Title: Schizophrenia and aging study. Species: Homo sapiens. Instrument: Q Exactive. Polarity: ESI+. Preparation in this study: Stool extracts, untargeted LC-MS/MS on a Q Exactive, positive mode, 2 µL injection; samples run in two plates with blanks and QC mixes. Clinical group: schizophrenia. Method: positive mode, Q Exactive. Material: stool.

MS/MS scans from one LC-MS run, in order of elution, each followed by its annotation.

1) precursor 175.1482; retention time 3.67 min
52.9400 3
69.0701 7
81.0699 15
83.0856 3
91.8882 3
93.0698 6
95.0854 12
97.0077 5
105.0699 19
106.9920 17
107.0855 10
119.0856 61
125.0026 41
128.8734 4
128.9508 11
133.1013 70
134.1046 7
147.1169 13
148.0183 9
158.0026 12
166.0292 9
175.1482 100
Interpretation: The ion is C13H19+.
Fragment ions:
  69.0701 = C5H9+
  81.0699 = C6H9+ (C7H10 lost)
  83.0856 = C6H11+ (C7H8 lost)
  93.0698 = C7H9+ (C6H10 lost)
  95.0854 = C7H11+ (C6H8 lost)
  105.0699 = C8H9+ (C5H10 lost)
  107.0855 = C8H11+ (C5H8 lost)
  119.0856 = C9H11+ (C4H8 lost)
  133.1013 = C10H13+ (C3H6 lost)
  147.1169 = C11H15+ (C2H4 lost)
  175.1482 = C13H19+ precursor

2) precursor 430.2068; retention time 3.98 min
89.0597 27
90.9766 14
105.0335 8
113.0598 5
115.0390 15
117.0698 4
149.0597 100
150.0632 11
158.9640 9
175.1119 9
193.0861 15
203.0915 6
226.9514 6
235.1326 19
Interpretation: Likely formula C20H28O9 ([M+NH4]+, ion C20H32NO9+). Class: Benzene and substituted derivatives.
Ranked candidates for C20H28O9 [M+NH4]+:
  O=C(CCCC(=O)OCCOCCOC(=O)c1ccccc1)OCCOCCO (in silico) 12%
  something else 88%
Fragment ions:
  89.0597 = C4H9O2+
  105.0335 = C7H5O+
  113.0598 = C6H9O2+
  115.0390 = C5H7O3+
  117.0698 = C9H9+
  149.0597 = C9H9O2+
  175.1119 = C12H15O+
  193.0861 = C11H13O3+
  203.0915 = C9H15O5+
  235.1326 = C14H19O3+

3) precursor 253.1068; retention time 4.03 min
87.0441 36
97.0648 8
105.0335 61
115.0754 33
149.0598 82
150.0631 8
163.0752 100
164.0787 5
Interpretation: Likely formula C13H16O5 ([M+H]+, ion C13H17O5+). Class: Benzene and substituted derivatives.
Fragment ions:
  87.0441 = C4H7O2+
  97.0648 = C6H9O+
  105.0335 = C7H5O+
  115.0754 = C6H11O2+
  149.0598 = C9H9O2+
  163.0752 = C10H11O2+ (C3H6O3 lost)

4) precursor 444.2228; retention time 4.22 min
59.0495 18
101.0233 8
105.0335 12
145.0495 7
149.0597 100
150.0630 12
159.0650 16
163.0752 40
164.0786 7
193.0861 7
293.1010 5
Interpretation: Likely formula C21H30O9 ([M+NH4]+, ion C21H34NO9+). Class: Benzene and substituted derivatives.
Fragment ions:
  59.0495 = C3H7O+
  101.0233 = C4H5O3+
  105.0335 = C7H5O+
  145.0495 = C6H9O4+
  149.0597 = C9H9O2+
  159.0650 = C7H11O4+
  163.0752 = C10H11O2+
  193.0861 = C11H13O3+

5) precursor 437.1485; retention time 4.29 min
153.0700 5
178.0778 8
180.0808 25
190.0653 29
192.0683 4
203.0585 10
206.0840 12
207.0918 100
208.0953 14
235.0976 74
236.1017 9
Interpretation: C22H21ClN6O2, seen as [M+H]+. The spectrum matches Losartan carboxylic acid, CCCCc1nc(Cl)c(C(=O)O)n1Cc1ccc(-c2ccccc2-c2nn[nH]n2)cc1 (MSI level 2). Regioisomers cannot be ruled out by MS2. Belongs to Benzenoids > Benzene and substituted derivatives.
Fragment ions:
  153.0700 = C12H9+
  180.0808 = C13H10N+
  190.0653 = C14H8N+
  203.0585 = C8H12ClN2O2+ (*n1c(CCCC)nc(Cl)c1C(=O)O)
  206.0840 = C14H10N2+•
  207.0918 = C14H11N2+
  235.0976 = C14H11N4+ (*Cc1ccc(-c2ccccc2-c2nn[nH]n2)cc1)

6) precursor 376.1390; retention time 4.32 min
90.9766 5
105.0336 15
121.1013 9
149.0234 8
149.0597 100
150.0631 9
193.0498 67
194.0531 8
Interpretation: Likely formula C19H18O7 ([M+NH4]+, ion C19H22NO7+). Class: Benzene and substituted derivatives.
Fragment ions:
  105.0336 = C7H5O+
  121.1013 = C9H13+
  149.0234 = C8H5O3+
  149.0597 = C9H9O2+
  193.0498 = C10H9O4+

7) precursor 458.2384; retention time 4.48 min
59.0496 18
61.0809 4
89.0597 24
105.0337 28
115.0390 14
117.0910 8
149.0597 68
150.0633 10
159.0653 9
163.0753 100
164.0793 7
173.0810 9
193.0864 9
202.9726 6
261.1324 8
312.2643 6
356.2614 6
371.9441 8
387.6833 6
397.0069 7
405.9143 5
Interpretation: Likely formula C22H32O9 ([M+NH4]+, ion C22H36NO9+). Class: Benzene and substituted derivatives.
Fragment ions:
  59.0496 = C3H7O+
  89.0597 = C4H9O2+
  105.0337 = C7H5O+
  115.0390 = C5H7O3+
  117.0910 = C6H13O2+
  149.0597 = C9H9O2+
  159.0653 = C7H11O4+
  163.0753 = C10H11O2+
  173.0810 = C8H13O4+
  193.0864 = C11H13O3+
  261.1324 = C12H21O6+

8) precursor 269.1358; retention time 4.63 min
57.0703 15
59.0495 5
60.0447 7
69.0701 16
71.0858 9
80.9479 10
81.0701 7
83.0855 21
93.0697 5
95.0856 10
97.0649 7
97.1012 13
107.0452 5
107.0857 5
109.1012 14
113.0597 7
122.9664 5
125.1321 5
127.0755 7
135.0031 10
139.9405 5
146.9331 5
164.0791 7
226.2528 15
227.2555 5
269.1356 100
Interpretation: The ion is C12H22NaO5+. Another ion of the same compound would help confirm this.
Fragment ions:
  57.0703 = C4H9+
  59.0495 = C3H7O+
  69.0701 = C5H9+
  71.0858 = C5H11+
  81.0701 = C6H9+
  83.0855 = C6H11+
  93.0697 = C7H9+
  95.0856 = C7H11+
  97.0649 = C6H9O+
  97.1012 = C7H13+
  107.0857 = C8H11+
  109.1012 = C8H13+
  113.0597 = C6H9O2+
  125.1321 = C9H17+
  127.0755 = C7H11O2+
  269.1356 = C12H22NaO5+ precursor

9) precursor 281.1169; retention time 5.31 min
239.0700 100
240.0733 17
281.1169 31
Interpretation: The ion is C18H17O3+.
Ranked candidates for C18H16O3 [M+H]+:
  ipriflavone, CC(C)Oc1ccc2c(=O)c(-c3ccccc3)coc2c1 16%
  7-hydroxy-3-phenyl-6-propan-2-ylchromen-4-one, CC(C)c1cc2c(=O)c(-c3ccccc3)coc2cc1O 5%
  something else 79%
Fragment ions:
  239.0700 = C15H11O3+ (C3H6 lost)
  281.1169 = C18H17O3+ precursor
